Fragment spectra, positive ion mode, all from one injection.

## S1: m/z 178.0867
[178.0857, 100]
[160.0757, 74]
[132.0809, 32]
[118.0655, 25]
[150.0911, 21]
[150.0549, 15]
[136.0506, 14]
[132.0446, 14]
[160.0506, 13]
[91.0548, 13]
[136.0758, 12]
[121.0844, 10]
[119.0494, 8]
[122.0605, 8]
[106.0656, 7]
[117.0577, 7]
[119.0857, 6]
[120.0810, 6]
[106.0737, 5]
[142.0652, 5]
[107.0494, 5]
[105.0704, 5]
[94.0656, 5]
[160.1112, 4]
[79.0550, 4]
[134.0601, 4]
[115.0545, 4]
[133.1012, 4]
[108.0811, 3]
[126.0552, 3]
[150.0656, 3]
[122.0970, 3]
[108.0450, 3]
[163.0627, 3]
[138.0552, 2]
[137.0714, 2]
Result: The ion is C10H12NO2+. It comes off at 486 s.
Possible structures for C10H11NO2 [M+H]+ (probability): 0.10 2-oxo-N-(p-tolyl)propanamide, CC(=O)C(=O)Nc1ccc(C)cc1; 0.90 something else
Peaks: 79.0550 = C6H7+ (loss of C4H5NO2); 91.0548 = C7H7+ (loss of C3H5NO2); 94.0656 = C6H8N+ (loss of C4H4O2); 105.0704 = C8H9+ (loss of C2H3NO2); 106.0656 = C7H8N+ (loss of C3H4O2); 107.0494 = C7H7O+ (loss of C3H5NO); 108.0811 = C7H10N+ (loss of C3H2O2); 115.0545 = C9H7+ (loss of CH5NO2); 118.0655 = C8H8N+ (loss of C2H4O2); 119.0494 = C8H7O+ (loss of C2H5NO); 119.0857 = C9H11+ (loss of CHNO2); 120.0810 = C8H10N+ (loss of C2H2O2); 122.0605 = C7H8NO+ (loss of C3H4O); 126.0552 = C6H8NO2+ (loss of C4H4); 132.0446 = C8H6NO+ (loss of C2H6O); 132.0809 = C9H10N+ (loss of CH2O2); 134.0601 = C8H8NO+ (loss of C2H4O); 136.0758 = C8H10NO+ (loss of C2H2O); 142.0652 = C10H8N+ (loss of 2 H2O); 150.0549 = C8H8NO2+ (loss of C2H4); 150.0911 = C9H12NO+ (loss of CO); 160.0757 = C10H10NO+ (loss of H2O); 178.0857 = C10H12NO2+ (precursor)

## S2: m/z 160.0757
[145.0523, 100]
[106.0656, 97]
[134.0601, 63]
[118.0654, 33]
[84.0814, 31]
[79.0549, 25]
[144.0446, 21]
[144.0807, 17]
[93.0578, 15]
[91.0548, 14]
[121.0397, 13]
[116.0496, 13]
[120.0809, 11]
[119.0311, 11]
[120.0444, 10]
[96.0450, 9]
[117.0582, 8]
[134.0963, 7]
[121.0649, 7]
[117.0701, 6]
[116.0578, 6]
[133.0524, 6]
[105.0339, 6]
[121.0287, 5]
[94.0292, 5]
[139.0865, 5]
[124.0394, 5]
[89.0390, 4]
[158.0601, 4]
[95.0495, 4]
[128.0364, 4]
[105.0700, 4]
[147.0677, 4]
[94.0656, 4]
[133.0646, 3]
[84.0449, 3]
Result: The ion is C10H10NO+. It comes off at 487 s.
Peaks: 79.0549 = C6H7+ (loss of C4H3NO); 89.0390 = C7H5+ (loss of C3H5NO); 91.0548 = C7H7+ (loss of C3H3NO); 93.0578 = C6H7N+•; 94.0292 = C5H4NO+ (loss of C5H6); 96.0450 = C5H6NO+ (loss of C5H4); 105.0339 = C7H5O+ (loss of C3H5N); 106.0656 = C7H8N+ (loss of C3H2O); 116.0496 = C8H6N+ (loss of C2H4O); 117.0701 = C9H9+ (loss of HNCO); 118.0654 = C8H8N+ (loss of C2H2O); 120.0444 = C7H6NO+ (loss of C3H4); 121.0649 = C8H9O+ (loss of C2HN); 134.0601 = C8H8NO+ (loss of C2H2); 144.0446 = C9H6NO+ (loss of CH4); 145.0523 = C9H7NO+•

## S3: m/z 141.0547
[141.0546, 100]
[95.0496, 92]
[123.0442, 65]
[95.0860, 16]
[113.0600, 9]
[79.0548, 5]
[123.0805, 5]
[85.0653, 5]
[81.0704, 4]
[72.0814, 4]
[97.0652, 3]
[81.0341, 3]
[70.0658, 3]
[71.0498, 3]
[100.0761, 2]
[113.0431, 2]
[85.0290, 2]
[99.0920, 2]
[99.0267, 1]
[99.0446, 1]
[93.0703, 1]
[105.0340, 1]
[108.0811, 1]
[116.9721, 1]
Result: Likely formula C7H8O3 ([M+H]+, ion C7H9O3+). It comes off at 495 s.
Peaks: 79.0548 = C6H7+ (loss of CH2O3); 85.0653 = C5H9O+ (loss of C2O2); 95.0496 = C6H7O+ (loss of CH2O2); 113.0600 = C6H9O2+ (loss of CO); 123.0442 = C7H7O2+ (loss of H2O); 141.0546 = C7H9O3+ (precursor)

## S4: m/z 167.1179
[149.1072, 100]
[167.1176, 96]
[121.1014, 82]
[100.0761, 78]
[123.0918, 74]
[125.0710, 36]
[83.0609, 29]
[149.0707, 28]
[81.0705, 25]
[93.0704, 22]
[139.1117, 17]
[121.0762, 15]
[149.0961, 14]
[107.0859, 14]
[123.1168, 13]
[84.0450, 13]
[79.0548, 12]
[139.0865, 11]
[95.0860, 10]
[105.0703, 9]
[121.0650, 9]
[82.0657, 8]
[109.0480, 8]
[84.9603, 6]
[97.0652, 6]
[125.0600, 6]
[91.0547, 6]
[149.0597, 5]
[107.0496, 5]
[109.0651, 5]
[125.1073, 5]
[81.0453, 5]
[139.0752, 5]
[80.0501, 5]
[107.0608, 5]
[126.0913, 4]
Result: The ion is C9H15N2O+. It comes off at 497 s.
Peaks: 79.0548 = C6H7+ (loss of C3H8N2O); 80.0501 = C5H6N+ (loss of C4H9NO); 81.0453 = C4H5N2+ (loss of C5H10O); 81.0705 = C6H9+ (loss of C3H6N2O); 82.0657 = C5H8N+ (loss of C4H7NO); 83.0609 = C4H7N2+ (loss of C5H8O); 84.0450 = C4H6NO+ (loss of C5H9N); 91.0547 = C7H7+ (loss of C2H8N2O); 93.0704 = C7H9+ (loss of C2H6N2O); 95.0860 = C7H11+ (loss of C2H4N2O); 97.0652 = C6H9O+ (loss of C3H6N2); 100.0761 = C5H10NO+ (loss of C4H5N); 105.0703 = C8H9+ (loss of CH6N2O); 107.0496 = C7H7O+ (loss of C2H8N2); 107.0608 = C6H7N2+ (loss of C3H8O); 107.0859 = C8H11+ (loss of CH4N2O); 109.0651 = C7H9O+ (loss of C2H6N2); 121.0650 = C8H9O+ (loss of CH6N2); 121.0762 = C7H9N2+ (loss of C2H6O); 123.0918 = C7H11N2+ (loss of C2H4O); 125.0710 = C6H9N2O+ (loss of C3H6); 125.1073 = C7H13N2+ (loss of C2H2O); 126.0913 = C7H12NO+ (loss of C2H3N); 139.0865 = C7H11N2O+ (loss of C2H4); 149.1072 = C9H13N2+ (loss of H2O); 167.1176 = C9H15N2O+ (precursor)

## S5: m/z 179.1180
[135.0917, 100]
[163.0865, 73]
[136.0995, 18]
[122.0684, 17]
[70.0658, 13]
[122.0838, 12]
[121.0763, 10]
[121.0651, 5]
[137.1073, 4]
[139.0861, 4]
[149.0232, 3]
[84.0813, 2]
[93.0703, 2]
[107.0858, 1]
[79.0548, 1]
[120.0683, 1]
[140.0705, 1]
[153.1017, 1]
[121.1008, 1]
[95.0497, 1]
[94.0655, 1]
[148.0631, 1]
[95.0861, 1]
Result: The ion is C10H15N2O+. It comes off at 498 s.
Peaks: 70.0658 = C4H8N+ (loss of C6H7NO); 121.0651 = C8H9O+ (loss of C2H6N2); 121.0763 = C7H9N2+ (loss of C3H6O); 122.0838 = C7H10N2+•; 135.0917 = C8H11N2+ (loss of C2H4O); 136.0995 = C8H12N2+•; 137.1073 = C8H13N2+ (loss of C2H2O); 163.0865 = C9H11N2O+ (loss of CH4)

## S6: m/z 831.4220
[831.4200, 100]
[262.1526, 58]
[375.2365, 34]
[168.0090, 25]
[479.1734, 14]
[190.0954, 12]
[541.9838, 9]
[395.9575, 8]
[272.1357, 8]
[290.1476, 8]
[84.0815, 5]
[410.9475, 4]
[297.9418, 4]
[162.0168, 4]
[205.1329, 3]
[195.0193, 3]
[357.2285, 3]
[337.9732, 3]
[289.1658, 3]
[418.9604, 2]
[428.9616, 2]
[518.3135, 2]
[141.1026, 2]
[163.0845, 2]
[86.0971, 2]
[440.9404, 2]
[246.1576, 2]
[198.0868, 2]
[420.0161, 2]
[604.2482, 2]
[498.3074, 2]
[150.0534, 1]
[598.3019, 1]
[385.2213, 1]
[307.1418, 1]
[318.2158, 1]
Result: Unknown. It comes off at 527 s.

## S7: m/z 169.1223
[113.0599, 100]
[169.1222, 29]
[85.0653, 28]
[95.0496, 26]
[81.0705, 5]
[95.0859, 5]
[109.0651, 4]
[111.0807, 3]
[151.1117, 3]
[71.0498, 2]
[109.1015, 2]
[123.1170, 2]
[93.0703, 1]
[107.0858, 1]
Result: The ion is C10H17O2+. It comes off at 527 s.
Peaks: 81.0705 = C6H9+ (loss of C4H8O2); 85.0653 = C5H9O+ (loss of C5H8O); 95.0496 = C6H7O+ (loss of C4H10O); 95.0859 = C7H11+ (loss of C3H6O2); 113.0599 = C6H9O2+ (loss of C4H8); 169.1222 = C10H17O2+ (precursor)

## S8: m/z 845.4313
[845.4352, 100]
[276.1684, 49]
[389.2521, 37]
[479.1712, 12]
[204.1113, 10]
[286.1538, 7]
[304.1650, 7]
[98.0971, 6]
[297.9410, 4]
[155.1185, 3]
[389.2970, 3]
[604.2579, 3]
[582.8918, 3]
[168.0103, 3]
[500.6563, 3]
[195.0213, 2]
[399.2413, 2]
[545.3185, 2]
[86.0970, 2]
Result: Unassigned. It comes off at 529 s.

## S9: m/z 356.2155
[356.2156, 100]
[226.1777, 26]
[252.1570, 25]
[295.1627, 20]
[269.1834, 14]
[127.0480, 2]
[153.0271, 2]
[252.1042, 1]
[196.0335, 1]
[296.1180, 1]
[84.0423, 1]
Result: No confident match or formula. It comes off at 534 s.

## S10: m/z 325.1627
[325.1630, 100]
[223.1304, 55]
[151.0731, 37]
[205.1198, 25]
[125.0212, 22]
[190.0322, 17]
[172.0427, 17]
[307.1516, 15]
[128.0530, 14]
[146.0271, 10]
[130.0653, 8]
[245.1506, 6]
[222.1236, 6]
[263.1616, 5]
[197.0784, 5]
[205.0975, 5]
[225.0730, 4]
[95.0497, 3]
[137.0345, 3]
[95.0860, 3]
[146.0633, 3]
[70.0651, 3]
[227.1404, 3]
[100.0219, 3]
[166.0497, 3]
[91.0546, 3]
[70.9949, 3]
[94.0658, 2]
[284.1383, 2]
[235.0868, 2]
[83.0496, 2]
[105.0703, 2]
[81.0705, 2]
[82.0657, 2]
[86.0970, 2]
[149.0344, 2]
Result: Likely formula C15H26O6 ([M+Na]+, ion C15H26NaO6+). It comes off at 542 s.
Peaks: 83.0496 = C5H7O+; 91.0546 = C7H7+; 95.0497 = C6H7O+; 95.0860 = C7H11+; 125.0212 = C4H6NaO3+; 151.0731 = C7H12NaO2+ (loss of C8H14O4); 197.0784 = C8H14NaO4+ (loss of C7H12O2); 205.1198 = C11H18NaO2+ (loss of C4H8O4); 223.1304 = C11H20NaO3+ (loss of C4H6O3); 225.0730 = C9H14NaO5+ (loss of C6H12O); 263.1616 = C14H24NaO3+ (loss of CH2O3); 307.1516 = C15H24NaO5+ (loss of H2O); 325.1630 = C15H26NaO6+ (precursor)

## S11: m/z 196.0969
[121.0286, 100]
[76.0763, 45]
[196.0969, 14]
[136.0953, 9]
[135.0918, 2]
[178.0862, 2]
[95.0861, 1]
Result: Likely formula C10H13NO3 ([M+H]+, ion C10H14NO3+). Class: Benzene and substituted derivatives. It comes off at 543 s.
Possible structures for C10H13NO3 [M+H]+ (probability): 0.06 2-hydroxy-N-(3-hydroxypropyl)benzamide, O=C(NCCCO)c1ccccc1O (in silico); 0.04 2-hydroxy-N-[(2R)-1-hydroxypropan-2-yl]benzamide, CC(CO)NC(=O)c1ccccc1O; 0.90 something else
Peaks: 76.0763 = C3H10NO+ (loss of C7H4O2); 121.0286 = C7H5O2+ (loss of C3H9NO); 196.0969 = C10H14NO3+ (precursor)

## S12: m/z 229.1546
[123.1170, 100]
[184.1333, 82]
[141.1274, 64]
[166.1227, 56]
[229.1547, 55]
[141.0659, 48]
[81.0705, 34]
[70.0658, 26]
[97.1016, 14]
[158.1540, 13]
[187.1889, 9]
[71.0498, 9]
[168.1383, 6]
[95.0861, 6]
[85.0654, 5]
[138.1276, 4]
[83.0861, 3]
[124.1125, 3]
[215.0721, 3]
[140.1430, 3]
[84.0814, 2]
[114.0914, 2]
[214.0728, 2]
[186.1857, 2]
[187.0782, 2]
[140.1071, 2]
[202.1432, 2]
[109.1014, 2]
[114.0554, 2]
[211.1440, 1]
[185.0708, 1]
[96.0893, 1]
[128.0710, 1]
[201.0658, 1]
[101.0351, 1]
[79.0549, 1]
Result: Best ion formula, uncertain: C11H21N2O3+. It comes off at 547 s.
Peaks: 70.0658 = C4H8N+ (loss of C7H13NO3); 71.0498 = C4H7O+ (loss of C7H14N2O2); 81.0705 = C6H9+ (loss of C5H12N2O3); 85.0654 = C5H9O+ (loss of C6H12N2O2); 95.0861 = C7H11+ (loss of C4H10N2O3); 97.1016 = C7H13+ (loss of C4H8N2O3); 123.1170 = C9H15+ (loss of C2H6N2O3); 141.0659 = C6H9N2O2+ (loss of C5H12O); 141.1274 = C9H17O+ (loss of C2H4N2O2); 158.1540 = C9H20NO+ (loss of C2HNO2); 166.1227 = C10H16NO+ (loss of CH5NO2); 168.1383 = C10H18NO+ (loss of CH3NO2); 184.1333 = C10H18NO2+ (loss of CH3NO); 229.1547 = C11H21N2O3+ (precursor)

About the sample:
Species: Streptomyces scabies
Mass spectrometer: Q Exactive
Study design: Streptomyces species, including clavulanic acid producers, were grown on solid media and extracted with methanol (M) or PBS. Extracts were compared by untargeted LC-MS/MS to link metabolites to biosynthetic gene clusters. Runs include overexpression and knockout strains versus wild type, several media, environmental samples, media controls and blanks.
Medium: YMS
Extract: methanol
Genotype: knockout
Study: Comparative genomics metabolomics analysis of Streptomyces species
